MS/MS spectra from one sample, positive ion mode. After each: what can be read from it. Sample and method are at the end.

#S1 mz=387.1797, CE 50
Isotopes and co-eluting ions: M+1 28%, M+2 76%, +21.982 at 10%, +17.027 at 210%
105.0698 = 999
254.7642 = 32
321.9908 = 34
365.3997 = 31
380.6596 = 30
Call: Ion formula C22H27O6+; adduct and structure open. RT = 49 s.
Chance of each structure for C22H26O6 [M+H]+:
Cc1ccc(C2OC3COC(c4ccc(C)cc4)OC3C(C(O)CO)O2)cc1, p=44%
none of these, p=56%
Peak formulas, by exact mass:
105.0698 = C8H9+

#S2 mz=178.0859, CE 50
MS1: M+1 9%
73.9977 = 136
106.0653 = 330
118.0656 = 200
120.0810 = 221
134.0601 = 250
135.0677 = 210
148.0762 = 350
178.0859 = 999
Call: Ion formula C10H12NO2+; adduct and structure open. RT = 48 s.
Chance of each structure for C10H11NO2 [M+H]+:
2-[4-(dimethylamino)phenyl]-2-oxoacetaldehyde, CN(C)c1ccc(C(=O)C=O)cc1, p=7%
5-cyclopropyl-2-methoxypyridine-3-carbaldehyde, COc1ncc(C2CC2)cc1C=O, p=3%
none of these, p=90%
Peak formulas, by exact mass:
178.0859 = precursor
148.0762 = C9H10NO+ (loss of CH2O)
135.0677 = C8H9NO+•
134.0601 = C8H8NO+ (loss of C2H4O)
120.0810 = C8H10N+ (loss of C2H2O2)
118.0656 = C8H8N+ (loss of C2H4O2)
106.0653 = C7H8N+ (loss of C3H4O2)

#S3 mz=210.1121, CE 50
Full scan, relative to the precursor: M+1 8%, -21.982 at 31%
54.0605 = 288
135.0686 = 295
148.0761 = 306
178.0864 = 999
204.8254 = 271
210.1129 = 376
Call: Ion formula C11H16NO3+; adduct and structure open. RT = 49 s.
Peak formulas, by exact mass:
210.1129 = precursor
178.0864 = C10H12NO2+ (loss of CH4O)
148.0761 = C9H10NO+ (loss of C2H6O2)
135.0686 = C8H9NO+•

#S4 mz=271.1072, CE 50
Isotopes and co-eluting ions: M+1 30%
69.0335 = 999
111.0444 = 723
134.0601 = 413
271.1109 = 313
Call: Ion formula C15H15N2O3+; adduct and structure open. RT = 49 s.
Peak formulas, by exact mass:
134.0601 = C8H8NO+
111.0444 = C6H7O2+
69.0335 = C4H5O+

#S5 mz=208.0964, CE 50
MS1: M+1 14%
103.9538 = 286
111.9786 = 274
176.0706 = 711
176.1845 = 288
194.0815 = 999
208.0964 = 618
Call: Ion formula C11H14NO3+; adduct and structure open. RT = 48 s.
Chance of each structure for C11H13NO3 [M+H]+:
Cantleyine, COC(=O)c1cncc2c1CC(O)C2C, p=28%
none of these, p=72%
Peak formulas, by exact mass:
208.0964 = precursor
194.0815 = C10H12NO3+ (loss of CH2)
176.0706 = C10H10NO2+ (loss of CH4O)

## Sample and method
Sample origin: Homo sapiens (uninfected)
Acquired on: Thermo Orbitrap Exploris 240
Material: red blood cells
Time: 12 h
Treatment: vehicle (DMSO)
Health: uninfected
Sample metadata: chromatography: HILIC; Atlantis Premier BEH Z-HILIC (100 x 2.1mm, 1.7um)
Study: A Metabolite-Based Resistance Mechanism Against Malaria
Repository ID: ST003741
